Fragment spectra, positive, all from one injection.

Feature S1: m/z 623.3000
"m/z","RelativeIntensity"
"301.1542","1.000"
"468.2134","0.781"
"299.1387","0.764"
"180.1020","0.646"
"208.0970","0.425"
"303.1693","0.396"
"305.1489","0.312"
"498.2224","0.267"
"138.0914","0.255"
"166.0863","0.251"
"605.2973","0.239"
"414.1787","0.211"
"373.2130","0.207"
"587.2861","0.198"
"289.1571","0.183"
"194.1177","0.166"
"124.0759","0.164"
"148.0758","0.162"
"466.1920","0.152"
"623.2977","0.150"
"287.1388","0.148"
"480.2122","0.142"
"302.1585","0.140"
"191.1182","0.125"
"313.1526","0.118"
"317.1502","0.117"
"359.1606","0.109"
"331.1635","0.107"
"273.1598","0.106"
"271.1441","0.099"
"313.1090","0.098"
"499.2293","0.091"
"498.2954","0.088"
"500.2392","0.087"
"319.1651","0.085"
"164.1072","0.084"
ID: No annotation. Retention 236 s.

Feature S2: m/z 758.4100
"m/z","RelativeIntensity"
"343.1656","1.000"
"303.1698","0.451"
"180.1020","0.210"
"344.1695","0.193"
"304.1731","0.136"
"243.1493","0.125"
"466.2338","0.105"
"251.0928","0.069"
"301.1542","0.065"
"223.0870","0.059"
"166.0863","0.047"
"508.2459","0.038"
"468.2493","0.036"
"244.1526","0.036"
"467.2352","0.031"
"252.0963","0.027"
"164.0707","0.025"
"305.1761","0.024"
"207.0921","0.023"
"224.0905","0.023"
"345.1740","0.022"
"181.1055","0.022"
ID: Unassigned. Retention 236 s.

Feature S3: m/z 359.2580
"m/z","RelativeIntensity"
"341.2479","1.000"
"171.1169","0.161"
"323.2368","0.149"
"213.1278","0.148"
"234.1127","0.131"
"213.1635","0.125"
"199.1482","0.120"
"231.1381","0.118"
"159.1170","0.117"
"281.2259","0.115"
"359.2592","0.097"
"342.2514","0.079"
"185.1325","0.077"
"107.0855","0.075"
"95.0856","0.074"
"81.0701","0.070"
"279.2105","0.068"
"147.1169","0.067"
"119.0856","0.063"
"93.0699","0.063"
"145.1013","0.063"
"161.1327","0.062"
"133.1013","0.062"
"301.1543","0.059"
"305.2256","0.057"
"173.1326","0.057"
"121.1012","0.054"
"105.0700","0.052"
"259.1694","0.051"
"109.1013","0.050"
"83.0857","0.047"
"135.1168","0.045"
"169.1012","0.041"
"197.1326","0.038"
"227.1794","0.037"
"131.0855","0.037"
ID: Composition C23H35O3+; not identified further. Estimated probability 0.99. Retention 236 s.
Peak formulas, by exact mass: 81.0701: C6H9+; 83.0857: C6H11+; 93.0699: C7H9+; 95.0856: C7H11+; 105.0700: C8H9+; 107.0855: C8H11+; 109.1013: C8H13+; 119.0856: C9H11+; 133.1013: C10H13+; 135.1168: C10H15+; 145.1013: C11H13+; 147.1169: C11H15+; 159.1170: C12H15+; 161.1327: C12H17+ loss of C11H18O3; 169.1012: C13H13+ loss of C10H22O3; 171.1169: C13H15+ loss of C10H20O3; 173.1326: C13H17+ loss of C10H18O3; 185.1325: C14H17+ loss of C9H18O3; 199.1482: C15H19+ loss of C8H16O3; 213.1278: C15H17O+ loss of C8H18O2; 213.1635: C16H21+ loss of C7H14O3; 231.1381: C15H19O2+ loss of C8H16O; 259.1694: C17H23O2+ loss of C6H12O; 279.2105: C21H27+ loss of C2H8O3; 281.2259: C21H29+ loss of C2H6O3; 305.2256: C23H29+ loss of 3 H2O; 323.2368: C23H31O+ loss of 2 H2O; 341.2479: C23H33O2+ loss of H2O; 359.2592: precursor

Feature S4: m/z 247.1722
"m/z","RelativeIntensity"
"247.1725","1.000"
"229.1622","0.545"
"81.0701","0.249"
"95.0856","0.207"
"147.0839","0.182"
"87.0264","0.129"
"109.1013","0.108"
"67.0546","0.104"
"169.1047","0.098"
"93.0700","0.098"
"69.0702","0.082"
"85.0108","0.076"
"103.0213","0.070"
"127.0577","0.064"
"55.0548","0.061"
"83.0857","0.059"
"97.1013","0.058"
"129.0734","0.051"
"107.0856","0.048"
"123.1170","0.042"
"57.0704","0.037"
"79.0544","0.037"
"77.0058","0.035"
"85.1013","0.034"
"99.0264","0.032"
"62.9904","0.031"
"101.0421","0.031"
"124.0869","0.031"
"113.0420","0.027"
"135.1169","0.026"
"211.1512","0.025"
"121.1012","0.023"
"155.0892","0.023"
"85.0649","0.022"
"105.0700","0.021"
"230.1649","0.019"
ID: Best formula C13H26O2S as [M+H]+; not identified further. Retention 236 s.
Peak formulas, by exact mass: 55.0548: C4H7+ loss of C9H20O2S; 57.0704: C4H9+ loss of C9H18O2S; 62.9904: CH3OS+ loss of C12H24O; 67.0546: C5H7+ loss of C8H20O2S; 69.0702: C5H9+ loss of C8H18O2S; 77.0058: C2H5OS+ loss of C11H22O; 79.0544: C6H7+ loss of C7H20O2S; 81.0701: C6H9+ loss of C7H18O2S; 83.0857: C6H11+ loss of C7H16O2S; 85.0108: C4H5S+ loss of C9H22O2; 85.1013: C6H13+ loss of C7H14O2S; 87.0264: C4H7S+ loss of C9H20O2; 93.0700: C7H9+ loss of C6H18O2S; 95.0856: C7H11+ loss of C6H16O2S; 97.1013: C7H13+ loss of C6H14O2S; 99.0264: C5H7S+ loss of C8H20O2; 101.0421: C5H9S+ loss of C8H18O2; 103.0213: C4H7OS+ loss of C9H20O; 107.0856: C8H11+ loss of C5H16O2S; 109.1013: C8H13+ loss of C5H14O2S; 113.0420: C6H9S+ loss of C7H18O2; 123.1170: C9H15+ loss of C4H12O2S; 127.0577: C7H11S+ loss of C6H16O2; 129.0734: C7H13S+ loss of C6H14O2; 135.1169: C10H15+ loss of C3H12O2S; 147.0839: C7H15OS+ loss of C6H12O; 169.1047: C10H17S+ loss of C3H10O2; 211.1512: C13H23S+ loss of 2 H2O; 229.1622: C13H25OS+ loss of H2O; 247.1725: precursor

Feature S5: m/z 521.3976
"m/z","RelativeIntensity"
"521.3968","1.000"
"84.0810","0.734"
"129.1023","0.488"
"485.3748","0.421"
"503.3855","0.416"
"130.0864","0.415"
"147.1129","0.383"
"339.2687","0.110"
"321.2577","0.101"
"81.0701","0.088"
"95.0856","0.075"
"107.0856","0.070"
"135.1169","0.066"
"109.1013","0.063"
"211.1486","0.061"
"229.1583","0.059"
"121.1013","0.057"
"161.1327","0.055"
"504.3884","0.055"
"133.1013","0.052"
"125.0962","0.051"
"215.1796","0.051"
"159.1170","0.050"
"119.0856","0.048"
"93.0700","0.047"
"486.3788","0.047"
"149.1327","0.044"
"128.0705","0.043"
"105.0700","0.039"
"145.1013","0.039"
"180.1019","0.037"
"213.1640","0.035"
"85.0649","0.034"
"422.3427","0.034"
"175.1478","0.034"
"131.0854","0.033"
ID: Likely formula C30H52N2O5 ([M+H]+, ion C30H53N2O5+). Estimated probability 0.98. Retention 238 s.
Peak formulas, by exact mass: 81.0701: C6H9+; 84.0810: C5H10N+; 85.0649: C5H9O+; 93.0700: C7H9+; 95.0856: C7H11+; 105.0700: C8H9+; 107.0856: C8H11+; 109.1013: C8H13+; 119.0856: C9H11+; 125.0962: C8H13O+; 128.0705: C6H10NO2+; 129.1023: C6H13N2O+; 130.0864: C6H12NO2+; 131.0854: C10H11+; 133.1013: C10H13+; 135.1169: C10H15+; 145.1013: C11H13+; 147.1129: C6H15N2O2+; 149.1327: C11H17+; 159.1170: C12H15+; 161.1327: C12H17+; 175.1478: C13H19+; 180.1019: C10H14NO2+; 211.1486: C16H19+; 213.1640: C16H21+; 215.1796: C16H23+; 229.1583: C16H21O+; 422.3427: C29H44NO+ loss of CH9NO4; 485.3748: C30H49N2O3+ loss of 2 H2O; 503.3855: C30H51N2O4+ loss of H2O; 521.3968: precursor

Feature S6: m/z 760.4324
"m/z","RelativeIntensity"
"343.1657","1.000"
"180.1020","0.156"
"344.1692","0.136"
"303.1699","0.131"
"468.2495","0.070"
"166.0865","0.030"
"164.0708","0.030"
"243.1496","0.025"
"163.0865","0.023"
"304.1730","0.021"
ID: Unknown. Retention 239 s.

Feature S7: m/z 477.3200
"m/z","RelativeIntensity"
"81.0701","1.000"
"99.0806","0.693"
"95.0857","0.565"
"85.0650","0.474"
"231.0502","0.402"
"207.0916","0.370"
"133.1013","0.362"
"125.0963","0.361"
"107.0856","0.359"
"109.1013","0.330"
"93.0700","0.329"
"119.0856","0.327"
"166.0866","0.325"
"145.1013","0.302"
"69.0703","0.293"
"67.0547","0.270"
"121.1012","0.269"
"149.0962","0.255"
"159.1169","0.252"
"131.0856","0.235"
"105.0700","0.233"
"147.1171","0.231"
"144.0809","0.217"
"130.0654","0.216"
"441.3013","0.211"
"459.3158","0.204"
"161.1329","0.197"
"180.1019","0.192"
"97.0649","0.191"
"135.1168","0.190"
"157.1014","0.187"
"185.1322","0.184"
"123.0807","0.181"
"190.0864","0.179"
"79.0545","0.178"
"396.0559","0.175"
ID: Composition C28H45O6+; not identified further. Class: Prenol lipids. Estimated probability 1.00. Retention 240 s.
Peak formulas, by exact mass: 67.0547: C5H7+; 69.0703: C5H9+; 79.0545: C6H7+; 81.0701: C6H9+; 85.0650: C5H9O+; 93.0700: C7H9+; 95.0857: C7H11+; 97.0649: C6H9O+; 99.0806: C6H11O+; 105.0700: C8H9+; 107.0856: C8H11+; 109.1013: C8H13+; 119.0856: C9H11+; 123.0807: C8H11O+; 125.0963: C8H13O+; 131.0856: C10H11+; 133.1013: C10H13+; 135.1168: C10H15+; 145.1013: C11H13+; 147.1171: C11H15+; 149.0962: C10H13O+; 157.1014: C12H13+; 159.1169: C12H15+; 161.1329: C12H17+; 185.1322: C14H17+; 441.3013: C28H41O4+ loss of 2 H2O

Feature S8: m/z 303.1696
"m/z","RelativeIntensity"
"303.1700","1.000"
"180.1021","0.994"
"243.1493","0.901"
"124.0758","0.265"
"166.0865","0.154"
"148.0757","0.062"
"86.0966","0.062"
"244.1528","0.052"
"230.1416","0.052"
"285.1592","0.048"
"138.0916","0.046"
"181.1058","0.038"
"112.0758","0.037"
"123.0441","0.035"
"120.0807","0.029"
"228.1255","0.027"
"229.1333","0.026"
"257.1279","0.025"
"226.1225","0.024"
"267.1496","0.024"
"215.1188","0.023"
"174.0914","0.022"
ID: Composition C17H23N2O3+; not identified further. Estimated probability 0.96. Retention 241 s.
Peak formulas, by exact mass: 86.0966: C5H12N+; 124.0758: C7H10NO+ loss of C10H13NO2; 138.0916: C8H12NO+ loss of C9H11NO2; 148.0757: C9H10NO+ loss of C8H13NO2; 166.0865: C9H12NO2+ loss of C8H11NO; 180.1021: C10H14NO2+ loss of C7H9NO; 243.1493: C15H19N2O+ loss of C2H4O2; 285.1592: C17H21N2O2+ loss of H2O; 303.1700: precursor

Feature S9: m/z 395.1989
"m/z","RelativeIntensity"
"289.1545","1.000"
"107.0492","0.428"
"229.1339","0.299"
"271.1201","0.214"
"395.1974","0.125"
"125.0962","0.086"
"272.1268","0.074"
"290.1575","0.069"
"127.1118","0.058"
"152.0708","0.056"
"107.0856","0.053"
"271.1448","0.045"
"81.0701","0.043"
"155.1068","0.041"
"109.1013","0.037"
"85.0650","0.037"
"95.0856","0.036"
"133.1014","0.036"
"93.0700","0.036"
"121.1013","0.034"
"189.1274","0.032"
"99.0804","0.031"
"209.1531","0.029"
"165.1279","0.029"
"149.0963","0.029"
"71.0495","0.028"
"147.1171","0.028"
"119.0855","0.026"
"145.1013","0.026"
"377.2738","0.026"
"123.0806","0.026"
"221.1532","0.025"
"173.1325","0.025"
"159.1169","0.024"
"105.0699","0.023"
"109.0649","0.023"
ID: Likely formula C23H26N2O4 ([M+H]+, ion C23H27N2O4+). Estimated probability 0.97. Retention 245 s.
Peak formulas, by exact mass: 81.0701: C6H9+; 107.0492: C7H7O+; 107.0856: C8H11+; 125.0962: C8H13O+; 127.1118: C8H15O+; 152.0708: C8H10NO2+; 155.1068: C9H15O2+; 229.1339: C14H17N2O+ loss of C9H10O3; 271.1201: C16H17NO3+•; 271.1448: C16H19N2O2+ loss of C7H8O2; 272.1268: C16H18NO3+ loss of C7H9NO; 289.1545: C16H21N2O3+ loss of C7H6O; 395.1974: precursor

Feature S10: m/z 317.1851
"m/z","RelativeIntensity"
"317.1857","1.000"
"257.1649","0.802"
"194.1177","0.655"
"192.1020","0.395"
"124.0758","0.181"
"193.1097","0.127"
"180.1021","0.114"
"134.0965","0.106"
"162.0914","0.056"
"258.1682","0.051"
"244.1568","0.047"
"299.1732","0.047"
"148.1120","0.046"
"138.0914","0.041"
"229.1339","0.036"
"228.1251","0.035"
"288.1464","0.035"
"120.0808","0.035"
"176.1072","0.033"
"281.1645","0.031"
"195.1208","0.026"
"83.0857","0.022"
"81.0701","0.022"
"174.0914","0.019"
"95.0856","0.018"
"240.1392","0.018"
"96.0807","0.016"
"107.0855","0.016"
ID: Composition C18H25N2O3+; not identified further. Estimated probability 0.92. Retention 245 s.
Peak formulas, by exact mass: 120.0808: C8H10N+ loss of C10H15NO3; 124.0758: C7H10NO+ loss of C11H15NO2; 134.0965: C9H12N+ loss of C9H13NO3; 138.0914: C8H12NO+ loss of C10H13NO2; 148.1120: C10H14N+ loss of C8H11NO3; 162.0914: C10H12NO+ loss of C8H13NO2; 176.1072: C11H14NO+ loss of C7H11NO2; 180.1021: C10H14NO2+ loss of C8H11NO; 192.1020: C11H14NO2+ loss of C7H11NO; 193.1097: C11H15NO2+•; 194.1177: C11H16NO2+ loss of C7H9NO; 229.1339: C14H17N2O+ loss of C4H8O2; 257.1649: C16H21N2O+ loss of C2H4O2; 317.1857: precursor

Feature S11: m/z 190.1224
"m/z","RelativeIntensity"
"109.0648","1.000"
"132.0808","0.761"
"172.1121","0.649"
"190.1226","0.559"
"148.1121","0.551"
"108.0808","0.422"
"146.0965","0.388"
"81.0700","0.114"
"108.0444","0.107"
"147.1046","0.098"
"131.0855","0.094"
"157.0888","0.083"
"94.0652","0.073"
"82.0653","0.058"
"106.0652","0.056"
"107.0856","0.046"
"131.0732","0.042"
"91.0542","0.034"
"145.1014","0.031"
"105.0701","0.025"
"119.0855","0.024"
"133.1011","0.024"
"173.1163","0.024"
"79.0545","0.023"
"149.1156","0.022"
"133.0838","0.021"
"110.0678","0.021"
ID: Likely formula C12H15NO ([M+H]+, ion C12H16NO+). Estimated probability 0.87. Retention 247 s.
Peak formulas, by exact mass: 81.0700: C6H9+ loss of C6H7NO; 82.0653: C5H8N+ loss of C7H8O; 94.0652: C6H8N+ loss of C6H8O; 106.0652: C7H8N+ loss of C5H8O; 107.0856: C8H11+ loss of C4H5NO; 108.0444: C6H6NO+ loss of C6H10; 108.0808: C7H10N+ loss of C5H6O; 109.0648: C7H9O+ loss of C5H7N; 131.0855: C10H11+ loss of C2H5NO; 132.0808: C9H10N+ loss of C3H6O; 146.0965: C10H12N+ loss of C2H4O; 148.1121: C10H14N+ loss of C2H2O; 172.1121: C12H14N+ loss of H2O; 190.1226: precursor

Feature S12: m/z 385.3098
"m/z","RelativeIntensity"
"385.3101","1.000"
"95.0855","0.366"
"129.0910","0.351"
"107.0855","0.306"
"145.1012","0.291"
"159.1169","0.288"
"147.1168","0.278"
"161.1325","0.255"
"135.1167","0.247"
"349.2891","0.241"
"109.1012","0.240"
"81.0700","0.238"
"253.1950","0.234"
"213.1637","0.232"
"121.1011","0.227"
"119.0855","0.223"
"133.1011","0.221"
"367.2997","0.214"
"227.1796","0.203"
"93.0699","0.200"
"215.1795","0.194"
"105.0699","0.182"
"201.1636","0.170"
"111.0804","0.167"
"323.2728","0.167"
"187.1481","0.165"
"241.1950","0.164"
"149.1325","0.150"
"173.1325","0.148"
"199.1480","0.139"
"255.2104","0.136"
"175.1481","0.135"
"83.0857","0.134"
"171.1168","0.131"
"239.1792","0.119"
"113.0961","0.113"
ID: Level 3: related to the [M+H-H2O]+ ion of 24-oxocholesterol (LMST01010133), CC(C)C(=O)CCC(C)C1CCC2C3CC=C4CC(O)CCC4(C)C3CCC12C, with +O -CH2 (+1.9793 Da). Ion formula C26H41O2+. The formula is firmer than the structure. Retention 249 s.
Peak formulas, by exact mass: 81.0700: C6H9+; 83.0857: C6H11+; 93.0699: C7H9+; 95.0855: C7H11+; 105.0699: C8H9+; 107.0855: C8H11+; 109.1012: C8H13+; 111.0804: C7H11O+; 119.0855: C9H11+; 129.0910: C7H13O2+; 133.1011: C10H13+; 135.1167: C10H15+; 145.1012: C11H13+; 147.1168: C11H15+; 149.1325: C11H17+; 159.1169: C12H15+; 161.1325: C12H17+; 171.1168: C13H15+; 173.1325: C13H17+; 175.1481: C13H19+; 187.1481: C14H19+ loss of C12H22O2; 199.1480: C15H19+ loss of C11H22O2; 201.1636: C15H21+ loss of C11H20O2; 213.1637: C16H21+ loss of C10H20O2; 215.1795: C16H23+ loss of C10H18O2; 239.1792: C18H23+ loss of C8H18O2; 253.1950: C19H25+ loss of C7H16O2; 255.2104: C19H27+ loss of C7H14O2; 367.2997: C26H39O+ loss of H2O; 385.3101: precursor

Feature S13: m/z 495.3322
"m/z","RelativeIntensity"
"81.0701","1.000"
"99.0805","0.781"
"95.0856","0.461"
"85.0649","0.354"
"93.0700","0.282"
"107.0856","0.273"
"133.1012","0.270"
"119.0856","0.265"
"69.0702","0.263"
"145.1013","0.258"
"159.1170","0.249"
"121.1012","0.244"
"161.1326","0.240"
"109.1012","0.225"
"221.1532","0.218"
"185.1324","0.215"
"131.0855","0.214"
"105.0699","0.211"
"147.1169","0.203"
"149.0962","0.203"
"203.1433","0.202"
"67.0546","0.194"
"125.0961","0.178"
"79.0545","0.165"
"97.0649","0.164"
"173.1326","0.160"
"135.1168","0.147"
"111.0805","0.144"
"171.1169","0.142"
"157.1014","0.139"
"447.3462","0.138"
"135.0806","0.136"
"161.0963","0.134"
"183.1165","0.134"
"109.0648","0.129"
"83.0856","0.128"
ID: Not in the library, but it fragments like Ecdysterone (CC(C)(O)CCC(O)C(C)(O)C1CCC2(O)C3=CC(=O)C4CC(O)C(O)CC4(C)C3CCC12C) offset by +14.0157 = +CH2. Likely C28H46O7, observed as [M+H]+. The scaffold is a hypothesis. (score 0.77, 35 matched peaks). Retention 249 s.
Peak formulas, by exact mass: 67.0546: C5H7+; 69.0702: C5H9+; 79.0545: C6H7+; 81.0701: C6H9+; 83.0856: C6H11+; 93.0700: C7H9+; 95.0856: C7H11+; 97.0649: C6H9O+; 99.0805: C6H11O+; 105.0699: C8H9+; 107.0856: C8H11+; 109.0648: C7H9O+; 109.1012: C8H13+; 111.0805: C7H11O+; 119.0856: C9H11+; 125.0961: C8H13O+; 131.0855: C10H11+; 133.1012: C10H13+; 135.0806: C9H11O+; 135.1168: C10H15+; 145.1013: C11H13+; 147.1169: C11H15+; 149.0962: C10H13O+; 157.1014: C12H13+; 159.1170: C12H15+; 161.0963: C11H13O+; 161.1326: C12H17+; 171.1169: C13H15+; 173.1326: C13H17+; 183.1165: C14H15+; 185.1324: C14H17+

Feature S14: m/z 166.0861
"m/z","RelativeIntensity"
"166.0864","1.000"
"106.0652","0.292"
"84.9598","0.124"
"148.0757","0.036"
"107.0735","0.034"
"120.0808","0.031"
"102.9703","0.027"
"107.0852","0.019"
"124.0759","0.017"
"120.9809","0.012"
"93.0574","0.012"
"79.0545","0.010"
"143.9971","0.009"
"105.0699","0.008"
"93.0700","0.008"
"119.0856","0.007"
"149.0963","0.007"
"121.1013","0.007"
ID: Composition C9H12NO2+; not identified further. Estimated probability 1.00. Retention 249 s.
Peak formulas, by exact mass: 106.0652: C7H8N+ loss of C2H4O2; 107.0735: C7H9N+•; 107.0852: C8H11+ loss of CHNO2; 120.0808: C8H10N+ loss of CH2O2; 124.0759: C7H10NO+ loss of C2H2O; 148.0757: C9H10NO+ loss of H2O; 166.0864: precursor

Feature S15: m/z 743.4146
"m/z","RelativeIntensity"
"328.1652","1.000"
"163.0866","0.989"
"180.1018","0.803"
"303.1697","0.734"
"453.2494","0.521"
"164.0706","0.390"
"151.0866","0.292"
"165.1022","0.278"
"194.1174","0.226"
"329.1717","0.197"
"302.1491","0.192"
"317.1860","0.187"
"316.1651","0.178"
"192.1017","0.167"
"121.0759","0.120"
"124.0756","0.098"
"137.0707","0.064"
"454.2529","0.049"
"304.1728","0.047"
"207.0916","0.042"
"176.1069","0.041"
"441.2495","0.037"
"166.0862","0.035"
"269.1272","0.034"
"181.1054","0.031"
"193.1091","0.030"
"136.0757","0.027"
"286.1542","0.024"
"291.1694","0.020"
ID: Unassigned. Retention 252 s.

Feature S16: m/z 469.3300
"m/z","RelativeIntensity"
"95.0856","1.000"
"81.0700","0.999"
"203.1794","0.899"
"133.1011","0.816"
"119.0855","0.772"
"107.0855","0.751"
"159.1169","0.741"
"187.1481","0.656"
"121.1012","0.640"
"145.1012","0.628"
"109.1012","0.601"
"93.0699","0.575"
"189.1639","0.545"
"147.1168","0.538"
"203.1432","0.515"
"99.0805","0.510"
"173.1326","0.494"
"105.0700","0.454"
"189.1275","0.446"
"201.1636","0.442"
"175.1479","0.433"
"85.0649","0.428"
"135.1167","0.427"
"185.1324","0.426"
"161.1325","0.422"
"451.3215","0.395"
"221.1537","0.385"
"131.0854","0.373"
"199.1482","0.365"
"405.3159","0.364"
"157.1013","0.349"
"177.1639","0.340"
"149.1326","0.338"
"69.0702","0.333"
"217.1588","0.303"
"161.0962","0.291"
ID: Composition C30H45O4+; not identified further. Estimated probability 1.00. Retention 252 s.
Peak formulas, by exact mass: 69.0702: C5H9+; 81.0700: C6H9+; 85.0649: C5H9O+; 93.0699: C7H9+; 95.0856: C7H11+; 99.0805: C6H11O+; 105.0700: C8H9+; 107.0855: C8H11+; 109.1012: C8H13+; 119.0855: C9H11+; 131.0854: C10H11+; 133.1011: C10H13+; 135.1167: C10H15+; 145.1012: C11H13+; 147.1168: C11H15+; 149.1326: C11H17+; 157.1013: C12H13+; 159.1169: C12H15+; 161.0962: C11H13O+; 161.1325: C12H17+; 173.1326: C13H17+; 175.1479: C13H19+; 177.1639: C13H21+; 185.1324: C14H17+; 187.1481: C14H19+; 189.1275: C13H17O+; 189.1639: C14H21+; 199.1482: C15H19+; 201.1636: C15H21+; 203.1432: C14H19O+; 203.1794: C15H23+; 217.1588: C15H21O+; 221.1537: C14H21O2+; 405.3159: C29H41O+ loss of CH2O2 + H2O; 451.3215: C30H43O3+ loss of H2O

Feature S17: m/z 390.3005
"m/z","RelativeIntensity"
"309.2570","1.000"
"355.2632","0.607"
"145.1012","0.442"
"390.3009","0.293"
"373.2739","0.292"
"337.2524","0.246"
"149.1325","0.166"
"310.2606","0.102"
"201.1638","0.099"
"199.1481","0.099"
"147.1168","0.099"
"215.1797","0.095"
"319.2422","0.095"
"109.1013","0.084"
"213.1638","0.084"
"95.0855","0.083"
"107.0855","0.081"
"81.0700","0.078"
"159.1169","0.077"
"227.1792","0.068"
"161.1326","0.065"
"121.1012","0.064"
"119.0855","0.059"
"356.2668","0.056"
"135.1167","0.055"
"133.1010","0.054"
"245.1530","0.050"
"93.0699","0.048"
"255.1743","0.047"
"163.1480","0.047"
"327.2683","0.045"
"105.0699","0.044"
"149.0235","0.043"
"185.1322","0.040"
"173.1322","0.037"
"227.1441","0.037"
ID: Composition C24H40NO3+; not identified further. Estimated probability 0.98. Retention 253 s.
Peak formulas, by exact mass: 81.0700: C6H9+; 93.0699: C7H9+; 95.0855: C7H11+; 105.0699: C8H9+; 107.0855: C8H11+; 109.1013: C8H13+; 119.0855: C9H11+; 133.1010: C10H13+; 135.1167: C10H15+; 145.1012: C11H13+; 147.1168: C11H15+; 149.0235: C8H5O3+; 149.1325: C11H17+; 159.1169: C12H15+; 161.1326: C12H17+; 163.1480: C12H19+; 185.1322: C14H17+; 199.1481: C15H19+ loss of C9H21NO3; 201.1638: C15H21+ loss of C9H19NO3; 213.1638: C16H21+ loss of C8H19NO3; 215.1797: C16H23+ loss of C8H17NO3; 227.1792: C17H23+ loss of C7H17NO3; 245.1530: C16H21O2+ loss of C8H19NO; 309.2570: C23H33+ loss of CH7NO3; 319.2422: C24H31+ loss of H9NO3; 327.2683: C23H35O+ loss of CH5NO2; 337.2524: C24H33O+ loss of 2 H2O + NH3; 355.2632: C24H35O2+ loss of H2O + NH3; 373.2739: C24H37O3+ loss of NH3; 390.3009: precursor

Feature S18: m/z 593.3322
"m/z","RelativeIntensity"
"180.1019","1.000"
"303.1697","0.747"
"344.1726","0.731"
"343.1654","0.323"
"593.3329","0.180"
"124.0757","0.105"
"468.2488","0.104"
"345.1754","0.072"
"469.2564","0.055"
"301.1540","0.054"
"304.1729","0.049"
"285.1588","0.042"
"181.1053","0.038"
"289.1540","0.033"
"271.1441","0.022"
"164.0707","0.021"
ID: Likely formula C33H44N4O6 ([M+H]+, ion C33H45N4O6+). Estimated probability 0.97. Retention 253 s.
Ranked candidates for C33H44N4O6 [M+H]+: Urobilinogen, CCC1=C(C)C(Cc2[nH]c(Cc3[nH]c(CC4NC(=O)C(C)=C4CC)c(C)c3CCC(=O)O)c(CCC(=O)O)c2C)NC1=O: 47%; CCC1=C(C)C(Cc2[nH]c(Cc3[nH]c(CC4NC(=O)C(CC)=C4C)c(C)c3CCC(=O)O)c(CCC(=O)O)c2C)NC1=O: 14%; something else: 39%
Peak formulas, by exact mass: 124.0757: C7H10NO+; 180.1019: C10H14NO2+; 285.1588: C17H21N2O2+; 301.1540: C17H21N2O3+; 303.1697: C17H23N2O3+; 343.1654: C19H23N2O4+; 344.1726: C19H24N2O4+•; 468.2488: C26H34N3O5+ loss of C7H11NO; 469.2564: C28H37O6+ loss of C5H8N4; 593.3329: precursor

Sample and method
Sample origin: Homo sapiens
MS platform: Q Exactive
Method: C18 positive ESI, Q Exactive
Extract: ethanol-water (9:1)
Material: feces
Clinical group: healthy
Dataset: Amerindians UrbanizationGradient
